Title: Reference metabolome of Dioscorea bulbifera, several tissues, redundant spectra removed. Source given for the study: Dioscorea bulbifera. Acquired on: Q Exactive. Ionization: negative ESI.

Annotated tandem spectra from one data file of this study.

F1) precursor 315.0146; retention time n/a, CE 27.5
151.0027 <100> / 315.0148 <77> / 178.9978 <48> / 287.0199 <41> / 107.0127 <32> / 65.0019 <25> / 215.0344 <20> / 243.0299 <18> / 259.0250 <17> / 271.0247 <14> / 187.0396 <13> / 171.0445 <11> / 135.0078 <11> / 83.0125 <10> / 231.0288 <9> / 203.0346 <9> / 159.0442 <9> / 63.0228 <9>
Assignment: Ion C15H7O8-, likely [M-H]- of C15H8O8; structure open.
Chance of each structure for C15H8O8 [M-H]-: O=C1C=C(c2oc3cc(O)cc(O)c3c(=O)c2O)C=C(O)C1=O 0.20; O=C1C=CC(c2oc3cc(O)cc(O)c3c(=O)c2O)=C(O)C1=O 0.08; none of these 0.72
Peak assignments: 315.0148 = C15H7O8- (precursor); 259.0250 = C13H7O6- (C2O2 lost); 243.0299 = C13H7O5- (C2O3 lost); 231.0288 = C12H7O5- (C3O3 lost); 215.0344 = C12H7O4- (C3O4 lost)

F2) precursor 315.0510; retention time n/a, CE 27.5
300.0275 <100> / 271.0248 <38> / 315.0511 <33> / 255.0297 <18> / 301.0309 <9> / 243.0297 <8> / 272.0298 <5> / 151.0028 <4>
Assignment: C16H12O7, seen as [M-H]-. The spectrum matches 3-O-methylquercetin, COc1c(-c2ccc(O)c(O)c2)oc2cc(O)cc(O)c2c1=O (MSI level 2). Compound class: Flavonoids.
Peak assignments: 315.0511 = C16H11O7- (precursor); 300.0275 = C15H8O7-•; 243.0297 = C13H7O5- (C3H4O2 lost)

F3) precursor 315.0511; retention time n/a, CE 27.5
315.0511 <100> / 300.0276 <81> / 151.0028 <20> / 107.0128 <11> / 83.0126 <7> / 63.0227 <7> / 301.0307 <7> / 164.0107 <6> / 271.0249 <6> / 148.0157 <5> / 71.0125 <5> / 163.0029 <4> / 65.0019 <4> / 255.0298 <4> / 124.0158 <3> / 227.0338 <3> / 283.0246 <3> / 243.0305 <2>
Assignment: [M-H]- of Isorhamnetin (C16H12O7); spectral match. COc1cc(-c2oc3cc(O)cc(O)c3c(=O)c2O)ccc1O The isomer Tamarixetin (COc1ccc(-c2oc3cc(O)cc(O)c3c(=O)c2O)cc1O) fits about as well. (Flavonoids).
Peak assignments: 315.0511 = C16H11O7- (precursor); 300.0276 = C15H8O7-•; 243.0305 = C13H7O5- (C3H4O2 lost)

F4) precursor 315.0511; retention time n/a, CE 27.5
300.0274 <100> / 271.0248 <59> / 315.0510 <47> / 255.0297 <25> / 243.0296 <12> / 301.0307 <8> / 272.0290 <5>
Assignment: Putatively 3-O-methylquercetin (C16H12O7, [M-H]-): c1c(O)cc(O)c2c(=O)c(OC)c(-c3ccc(O)c(O)c3)oc12. Class: Flavonoids.
Peak assignments: 315.0510 = C16H11O7- (precursor); 300.0274 = C15H8O7-•; 243.0296 = C13H7O5- (C3H4O2 lost)

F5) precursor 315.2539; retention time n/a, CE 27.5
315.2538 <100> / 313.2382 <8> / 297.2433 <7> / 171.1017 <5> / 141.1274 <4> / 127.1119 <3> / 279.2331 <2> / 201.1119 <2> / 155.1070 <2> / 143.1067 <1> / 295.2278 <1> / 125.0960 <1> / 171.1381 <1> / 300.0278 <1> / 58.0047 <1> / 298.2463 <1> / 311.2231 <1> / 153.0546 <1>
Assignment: 9,10-Dihydroxystearic acid, C18H36O4, [M-H]-, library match (level 2). SMILES CCCCCCCCC(O)C(O)CCCCCCCC(=O)O Chain isomers are possible. Belongs to Lipids and lipid-like molecules / Fatty Acyls.
Peak assignments: 315.2538 = C18H35O4- (precursor); 297.2433 = C18H33O3- (H2O lost); 279.2331 = C18H31O2- (2 H2O lost); 171.1381 = C10H19O2-; 171.1017 = C9H15O3-; 155.1070 = C9H15O2-; 141.1274 = C9H17O-; 127.1119 = C8H15O-

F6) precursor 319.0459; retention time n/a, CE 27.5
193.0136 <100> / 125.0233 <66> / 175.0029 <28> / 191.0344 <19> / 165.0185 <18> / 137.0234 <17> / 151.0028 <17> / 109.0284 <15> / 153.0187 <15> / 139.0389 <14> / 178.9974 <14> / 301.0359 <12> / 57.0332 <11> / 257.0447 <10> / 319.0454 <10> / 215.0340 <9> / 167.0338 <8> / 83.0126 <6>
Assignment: Ion formula C15H11O8-; adduct and structure open.
Peak assignments: 319.0454 = C15H11O8- (precursor); 301.0359 = C15H9O7- (H2O lost); 257.0447 = C14H9O5- (CH2O3 lost); 215.0340 = C12H7O4-; 193.0136 = C9H5O5-; 191.0344 = C10H7O4-; 165.0185 = C8H5O4-; 153.0187 = C7H5O4-; 137.0234 = C7H5O3-

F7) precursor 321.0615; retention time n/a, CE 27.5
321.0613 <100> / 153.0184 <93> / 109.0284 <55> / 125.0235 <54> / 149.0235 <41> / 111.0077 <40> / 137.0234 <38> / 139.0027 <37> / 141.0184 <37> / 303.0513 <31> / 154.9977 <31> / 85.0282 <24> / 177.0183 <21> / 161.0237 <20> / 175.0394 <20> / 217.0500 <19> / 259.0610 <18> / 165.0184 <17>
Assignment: Ion C15H13O8-, likely [M-H]- of C15H14O8; structure open.
Peak assignments: 321.0613 = C15H13O8- (precursor); 303.0513 = C15H11O7- (H2O lost); 259.0610 = C14H11O5- (CH2O3 lost); 217.0500 = C12H9O4-; 177.0183 = C9H5O4-; 175.0394 = C10H7O3-; 165.0184 = C8H5O4-; 161.0237 = C9H5O3-; 153.0184 = C7H5O4-; 149.0235 = C8H5O3-; 141.0184 = C6H5O4-; 137.0234 = C7H5O3-; 125.0235 = C6H5O3-; 111.0077 = C5H3O3-

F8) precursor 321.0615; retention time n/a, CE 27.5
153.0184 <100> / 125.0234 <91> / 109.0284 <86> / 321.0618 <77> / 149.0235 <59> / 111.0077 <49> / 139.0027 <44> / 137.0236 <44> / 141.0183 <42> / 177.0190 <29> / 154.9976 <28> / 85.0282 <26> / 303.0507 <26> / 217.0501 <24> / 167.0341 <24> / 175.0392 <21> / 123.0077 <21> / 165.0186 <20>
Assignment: Ion C15H13O8-, likely [M-H]- of C15H14O8; structure open.
Peak assignments: 321.0618 = C15H13O8- (precursor); 303.0507 = C15H11O7- (H2O lost); 217.0501 = C12H9O4-; 177.0190 = C9H5O4-; 175.0392 = C10H7O3-; 167.0341 = C8H7O4-; 165.0186 = C8H5O4-; 153.0184 = C7H5O4-; 149.0235 = C8H5O3-; 141.0183 = C6H5O4-; 137.0236 = C7H5O3-; 125.0234 = C6H5O3-; 109.0284 = C6H5O2-

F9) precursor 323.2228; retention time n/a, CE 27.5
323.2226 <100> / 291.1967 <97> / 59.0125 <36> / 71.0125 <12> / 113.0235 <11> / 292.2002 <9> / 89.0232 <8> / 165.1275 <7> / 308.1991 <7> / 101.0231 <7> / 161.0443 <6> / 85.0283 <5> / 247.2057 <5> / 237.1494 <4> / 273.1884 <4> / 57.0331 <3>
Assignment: Ion C19H31O4-, likely [M-H]- of C19H32O4; structure open.
Peak assignments: 323.2226 = C19H31O4- (precursor); 291.1967 = C18H27O3- (CH4O lost); 247.2057 = C17H27O- (C2H4O3 lost); 237.1494 = C14H21O3- (C5H10O lost); 165.1275 = C11H17O-; 113.0235 = C5H5O3-

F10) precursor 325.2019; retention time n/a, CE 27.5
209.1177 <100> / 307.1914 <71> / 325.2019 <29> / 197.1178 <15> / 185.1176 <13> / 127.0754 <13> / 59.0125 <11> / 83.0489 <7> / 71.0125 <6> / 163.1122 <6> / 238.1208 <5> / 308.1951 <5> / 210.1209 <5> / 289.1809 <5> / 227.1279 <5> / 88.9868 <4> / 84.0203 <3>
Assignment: Ion C18H29O5-, likely [M-H]- of C18H30O5; structure open.
Peak assignments: 325.2019 = C18H29O5- (precursor); 307.1914 = C18H27O4- (H2O lost); 289.1809 = C18H25O3- (2 H2O lost); 227.1279 = C12H19O4- (C6H10O lost); 209.1177 = C12H17O3-; 197.1178 = C11H17O3-; 185.1176 = C10H17O3-; 163.1122 = C11H15O-; 127.0754 = C7H11O2-

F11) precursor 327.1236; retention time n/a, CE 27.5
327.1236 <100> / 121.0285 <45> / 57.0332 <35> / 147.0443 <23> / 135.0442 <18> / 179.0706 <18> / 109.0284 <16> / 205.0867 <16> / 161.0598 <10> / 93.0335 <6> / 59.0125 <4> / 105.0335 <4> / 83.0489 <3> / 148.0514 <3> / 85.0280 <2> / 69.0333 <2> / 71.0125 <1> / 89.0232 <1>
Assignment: Ion formula C19H19O5-; adduct and structure open.
Peak assignments: 327.1236 = C19H19O5- (precursor); 205.0867 = C12H13O3-; 179.0706 = C10H11O3-; 161.0598 = C10H9O2-; 147.0443 = C9H7O2-; 135.0442 = C8H7O2-; 121.0285 = C7H5O2-

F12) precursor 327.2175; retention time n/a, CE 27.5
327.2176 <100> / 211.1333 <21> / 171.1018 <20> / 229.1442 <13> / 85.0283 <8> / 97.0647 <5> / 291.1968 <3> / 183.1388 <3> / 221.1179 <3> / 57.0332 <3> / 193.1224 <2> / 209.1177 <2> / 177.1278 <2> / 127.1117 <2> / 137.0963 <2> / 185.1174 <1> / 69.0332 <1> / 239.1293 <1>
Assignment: [M-H]- of FA 18:2;O3, C18H32O5; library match, given at the level the spectrum supports. Compound class: fatty acid.
Peak assignments: 327.2176 = C18H31O5- (precursor); 291.1968 = C18H27O3- (2 H2O lost); 239.1293 = C13H19O4- (C5H12O lost); 229.1442 = C12H21O4- (C6H10O lost); 211.1333 = C12H19O3-; 209.1177 = C12H17O3-; 193.1224 = C12H17O2-; 185.1174 = C10H17O3-; 183.1388 = C11H19O2-; 177.1278 = C12H17O-; 171.1018 = C9H15O3-

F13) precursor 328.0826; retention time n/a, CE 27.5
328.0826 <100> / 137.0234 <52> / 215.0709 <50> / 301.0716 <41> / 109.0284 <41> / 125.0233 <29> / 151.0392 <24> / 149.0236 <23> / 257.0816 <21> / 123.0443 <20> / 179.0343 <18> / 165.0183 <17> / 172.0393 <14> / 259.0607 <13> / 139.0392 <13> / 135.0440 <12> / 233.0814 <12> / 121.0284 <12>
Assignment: Ion C17H14NO6-, likely [M-H]- of C17H15NO6; structure open.
Peak assignments: 328.0826 = C17H14NO6- (precursor); 301.0716 = C16H13O6- (HCN lost); 259.0607 = C14H11O5- (C3H3NO lost); 257.0816 = C15H13O4- (C2HNO2 lost); 215.0709 = C13H11O3-; 179.0343 = C9H7O4-; 172.0393 = C10H6NO2-; 165.0183 = C8H5O4-; 151.0392 = C8H7O3-; 149.0236 = C8H5O3-; 139.0392 = C7H7O3-; 137.0234 = C7H5O3-; 123.0443 = C7H7O2-

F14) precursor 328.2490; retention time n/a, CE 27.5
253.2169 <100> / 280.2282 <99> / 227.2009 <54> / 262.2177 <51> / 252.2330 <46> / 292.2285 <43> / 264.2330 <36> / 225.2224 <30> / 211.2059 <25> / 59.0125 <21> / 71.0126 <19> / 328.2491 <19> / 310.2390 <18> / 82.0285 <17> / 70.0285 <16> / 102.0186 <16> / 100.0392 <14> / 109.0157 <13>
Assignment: Ion formula C18H34NO4-; adduct and structure open.
Peak assignments: 328.2491 = C18H34NO4- (precursor); 310.2390 = C18H32NO3- (H2O lost); 292.2285 = C18H30NO2- (2 H2O lost); 280.2282 = C17H30NO2- (CH4O2 lost); 264.2330 = C17H30NO- (CH2O2 + H2O lost); 262.2177 = C17H28NO- (CH6O3 lost); 253.2169 = C16H29O2- (C2H5NO2 lost); 252.2330 = C16H30NO- (C2H4O3 lost); 227.2009 = C14H27O2-; 225.2224 = C15H29O-; 211.2059 = C14H27O-

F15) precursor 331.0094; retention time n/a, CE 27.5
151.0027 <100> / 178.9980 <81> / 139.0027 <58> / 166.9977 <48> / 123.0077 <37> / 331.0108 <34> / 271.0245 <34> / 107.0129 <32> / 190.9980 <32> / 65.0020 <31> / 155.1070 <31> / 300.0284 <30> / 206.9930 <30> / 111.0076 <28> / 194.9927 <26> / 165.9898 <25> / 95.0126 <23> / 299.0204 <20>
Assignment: Ion formula C15H7O9-; adduct and structure open.

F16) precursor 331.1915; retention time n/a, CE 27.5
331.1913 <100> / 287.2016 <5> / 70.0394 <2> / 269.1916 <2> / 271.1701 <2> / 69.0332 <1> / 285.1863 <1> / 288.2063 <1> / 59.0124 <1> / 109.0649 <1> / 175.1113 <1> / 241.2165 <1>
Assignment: Ion formula C20H27O4-; adduct and structure open.
Peak assignments: 331.1913 = C20H27O4- (precursor); 287.2016 = C19H27O2- (CO2 lost); 285.1863 = C19H25O2- (CH2O2 lost); 271.1701 = C18H23O2- (C2H4O2 lost); 269.1916 = C19H25O- (CH2O3 lost); 109.0649 = C7H9O-

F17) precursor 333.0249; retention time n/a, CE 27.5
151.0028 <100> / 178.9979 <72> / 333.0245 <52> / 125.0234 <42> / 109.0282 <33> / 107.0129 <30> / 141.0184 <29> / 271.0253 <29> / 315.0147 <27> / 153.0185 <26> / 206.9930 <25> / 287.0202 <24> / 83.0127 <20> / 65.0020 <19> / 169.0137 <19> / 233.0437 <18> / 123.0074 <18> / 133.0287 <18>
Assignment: Ion formula C15H9O9-; adduct and structure open.
Peak assignments: 333.0245 = C15H9O9- (precursor); 169.0137 = C7H5O5-; 153.0185 = C7H5O4-; 133.0287 = C8H5O2-

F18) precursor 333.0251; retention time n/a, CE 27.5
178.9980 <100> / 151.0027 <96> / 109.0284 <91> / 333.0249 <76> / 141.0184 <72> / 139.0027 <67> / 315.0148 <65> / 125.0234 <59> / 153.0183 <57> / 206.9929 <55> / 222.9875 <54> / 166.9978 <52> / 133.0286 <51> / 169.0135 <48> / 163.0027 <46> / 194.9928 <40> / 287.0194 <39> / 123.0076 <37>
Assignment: Ion formula C15H9O9-; adduct and structure open.
Peak assignments: 333.0249 = C15H9O9- (precursor); 169.0135 = C7H5O5-; 153.0183 = C7H5O4-; 133.0286 = C8H5O2-

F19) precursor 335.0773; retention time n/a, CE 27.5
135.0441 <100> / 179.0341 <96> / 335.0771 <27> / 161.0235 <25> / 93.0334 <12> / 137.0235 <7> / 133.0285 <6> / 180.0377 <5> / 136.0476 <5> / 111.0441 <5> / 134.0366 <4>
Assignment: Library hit: Dattelic acid; C16H16O8; [M-H]-; O=C(C=Cc1ccc(O)c(O)c1)OC1CC(C(=O)O)=CC(O)C1O.
Peak assignments: 335.0771 = C16H15O8- (precursor); 179.0341 = C9H7O4- caffeate; 161.0235 = C9H5O3- from *C(=O)C=Cc1ccc(O)c(O)c1; 137.0235 = C7H5O3-; 135.0441 = C8H7O2- from *C=Cc1ccc(O)c(O)c1; 133.0285 = C8H5O2- from *C=Cc1ccc(O)c(O)c1

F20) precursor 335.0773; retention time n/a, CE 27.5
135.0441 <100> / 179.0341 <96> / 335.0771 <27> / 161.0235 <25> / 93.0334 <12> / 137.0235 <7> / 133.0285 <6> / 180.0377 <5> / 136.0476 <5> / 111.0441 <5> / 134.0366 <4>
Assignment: Putatively Dattelic acid (C16H16O8, [M-H]-): O=C(C=Cc1ccc(O)c(O)c1)OC1CC(C(=O)O)=CC(O)C1O.
Peak assignments: 335.0771 = C16H15O8- (precursor); 179.0341 = C9H7O4- caffeate; 161.0235 = C9H5O3- from *C(=O)C=Cc1ccc(O)c(O)c1; 137.0235 = C7H5O3-; 135.0441 = C8H7O2- from *C=Cc1ccc(O)c(O)c1; 133.0285 = C8H5O2- from *C=Cc1ccc(O)c(O)c1

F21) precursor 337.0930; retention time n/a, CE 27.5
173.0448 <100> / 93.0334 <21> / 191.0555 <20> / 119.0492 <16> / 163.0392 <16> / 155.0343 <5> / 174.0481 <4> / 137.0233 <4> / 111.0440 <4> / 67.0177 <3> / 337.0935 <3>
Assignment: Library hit: 4-P-Coumaroylquinic acid; C16H18O8; [M-H]-; O=C(C=Cc1ccc(O)cc1)OC1C(O)CC(O)(C(=O)O)CC1O.
Peak assignments: 337.0935 = C16H17O8- (precursor); 191.0555 = C7H11O6- quinate; 173.0448 = C7H9O5- from *C1C(O)CC(O)(C(=O)O)CC1O; 163.0392 = C9H7O3- coumarate; 155.0343 = C7H7O4-; 119.0492 = C8H7O- from *C=Cc1ccc(O)cc1

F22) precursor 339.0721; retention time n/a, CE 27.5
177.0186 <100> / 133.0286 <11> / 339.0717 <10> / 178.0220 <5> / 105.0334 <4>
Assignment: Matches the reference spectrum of Esculin. Formula C15H16O9, ion [M-H]-, structure c1(=O)ccc2cc(OC3OC(CO)C(O)C(O)C3O)c(O)cc2o1. Ambiguous: Cichoriin (O=c1ccc2cc(O)c(OC3OC(CO)C(O)C(O)C3O)cc2o1) fits too.
Peak assignments: 339.0717 = C15H15O9- (precursor); 177.0186 = C9H5O4-; 133.0286 = C8H5O2-

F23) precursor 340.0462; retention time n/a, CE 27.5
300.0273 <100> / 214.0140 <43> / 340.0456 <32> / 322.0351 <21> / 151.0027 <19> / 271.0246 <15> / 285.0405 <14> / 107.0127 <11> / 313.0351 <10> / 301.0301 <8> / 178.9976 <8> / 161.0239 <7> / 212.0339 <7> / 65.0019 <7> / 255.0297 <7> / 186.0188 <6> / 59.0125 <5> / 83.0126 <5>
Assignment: Ion C17H10NO7-, likely [M-H]- of C17H11NO7; structure open.
Peak assignments: 340.0456 = C17H10NO7- (precursor); 313.0351 = C16H9O7- (HCN lost); 300.0273 = C15H8O7-•; 285.0405 = C15H9O6- (C2HNO lost); 161.0239 = C9H5O3-

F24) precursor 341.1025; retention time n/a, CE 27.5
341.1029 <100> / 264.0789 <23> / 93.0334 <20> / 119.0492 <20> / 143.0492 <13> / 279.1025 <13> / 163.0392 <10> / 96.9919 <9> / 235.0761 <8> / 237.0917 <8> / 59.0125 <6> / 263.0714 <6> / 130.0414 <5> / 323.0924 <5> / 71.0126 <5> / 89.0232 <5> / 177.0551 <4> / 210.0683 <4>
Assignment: Ion C19H17O6-, likely [M-H]- of C19H18O6; structure open.
Chance of each structure for C19H18O6 [M-H]-: COC(=O)C1C(c2ccc(O)cc2)C(C(=O)O)C1c1ccc(O)cc1 0.07; COc1ccc(C2C(C(=O)O)C(c3ccc(O)cc3)C2C(=O)O)cc1 (in silico) 0.04; none of these 0.89
Peak assignments: 341.1029 = C19H17O6- (precursor); 323.0924 = C19H15O5- (H2O lost); 279.1025 = C18H15O3- (CH2O3 lost); 264.0789 = C17H12O3-•; 263.0714 = C17H11O3- (C2H6O3 lost); 237.0917 = C16H13O2-; 235.0761 = C16H11O2-; 210.0683 = C14H10O2-•; 177.0551 = C10H9O3-; 163.0392 = C9H7O3-; 143.0492 = C10H7O-; 130.0414 = C9H6O-•; 119.0492 = C8H7O-

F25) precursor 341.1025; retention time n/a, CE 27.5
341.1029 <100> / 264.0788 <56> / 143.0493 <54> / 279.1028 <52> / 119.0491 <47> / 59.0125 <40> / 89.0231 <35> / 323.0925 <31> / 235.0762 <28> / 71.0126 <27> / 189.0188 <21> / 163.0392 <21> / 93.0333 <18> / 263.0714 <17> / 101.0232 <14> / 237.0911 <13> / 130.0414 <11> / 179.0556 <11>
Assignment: Ion C19H17O6-, likely [M-H]- of C19H18O6; structure open.
Chance of each structure for C19H18O6 [M-H]-: COC(=O)C1C(c2ccc(O)cc2)C(C(=O)O)C1c1ccc(O)cc1 0.07; COc1ccc(C2C(C(=O)O)C(c3ccc(O)cc3)C2C(=O)O)cc1 (in silico) 0.04; none of these 0.89
Peak assignments: 341.1029 = C19H17O6- (precursor); 323.0925 = C19H15O5- (H2O lost); 279.1028 = C18H15O3- (CH2O3 lost); 264.0788 = C17H12O3-•; 263.0714 = C17H11O3- (C2H6O3 lost); 237.0911 = C16H13O2-; 235.0762 = C16H11O2-; 163.0392 = C9H7O3-; 143.0493 = C10H7O-; 130.0414 = C9H6O-•

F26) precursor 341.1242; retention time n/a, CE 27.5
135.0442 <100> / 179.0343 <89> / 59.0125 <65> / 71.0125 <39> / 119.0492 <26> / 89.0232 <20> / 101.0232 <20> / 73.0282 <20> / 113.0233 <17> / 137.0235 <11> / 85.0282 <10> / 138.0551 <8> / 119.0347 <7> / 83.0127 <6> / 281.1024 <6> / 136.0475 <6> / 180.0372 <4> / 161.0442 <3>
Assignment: No annotation.

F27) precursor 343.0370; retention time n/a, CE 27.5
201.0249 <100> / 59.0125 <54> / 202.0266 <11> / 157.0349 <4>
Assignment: Not annotated.

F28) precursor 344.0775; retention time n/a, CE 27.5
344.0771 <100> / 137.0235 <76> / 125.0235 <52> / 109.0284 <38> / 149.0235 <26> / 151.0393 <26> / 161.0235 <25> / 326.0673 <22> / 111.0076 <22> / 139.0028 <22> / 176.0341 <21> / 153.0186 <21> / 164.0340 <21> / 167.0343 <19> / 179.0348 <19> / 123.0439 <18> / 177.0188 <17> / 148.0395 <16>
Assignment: Ion C17H14NO7-, likely [M-H]- of C17H15NO7; structure open.
Peak assignments: 344.0771 = C17H14NO7- (precursor); 326.0673 = C17H12NO6- (H2O lost); 179.0348 = C9H7O4-; 177.0188 = C9H5O4-; 167.0343 = C8H7O4-; 161.0235 = C9H5O3-; 153.0186 = C7H5O4-; 151.0393 = C8H7O3-; 149.0235 = C8H5O3-; 148.0395 = C8H6NO2-; 137.0235 = C7H5O3-; 125.0235 = C6H5O3-; 109.0284 = C6H5O2-

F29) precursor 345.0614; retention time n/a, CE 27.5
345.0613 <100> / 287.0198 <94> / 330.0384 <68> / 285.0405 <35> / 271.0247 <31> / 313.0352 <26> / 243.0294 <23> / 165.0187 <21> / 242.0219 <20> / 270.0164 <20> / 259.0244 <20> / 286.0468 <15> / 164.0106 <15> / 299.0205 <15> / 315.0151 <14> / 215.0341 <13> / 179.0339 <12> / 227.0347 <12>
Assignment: Ion formula C17H13O8-; adduct and structure open.
Peak assignments: 345.0613 = C17H13O8- (precursor); 330.0384 = C16H10O8-•; 313.0352 = C16H9O7- (CH4O lost); 285.0405 = C15H9O6- (C2H4O2 lost); 259.0244 = C13H7O6- (C4H6O2 lost); 243.0294 = C13H7O5-; 227.0347 = C13H7O4-; 215.0341 = C12H7O4-; 179.0339 = C9H7O4-; 165.0187 = C8H5O4-
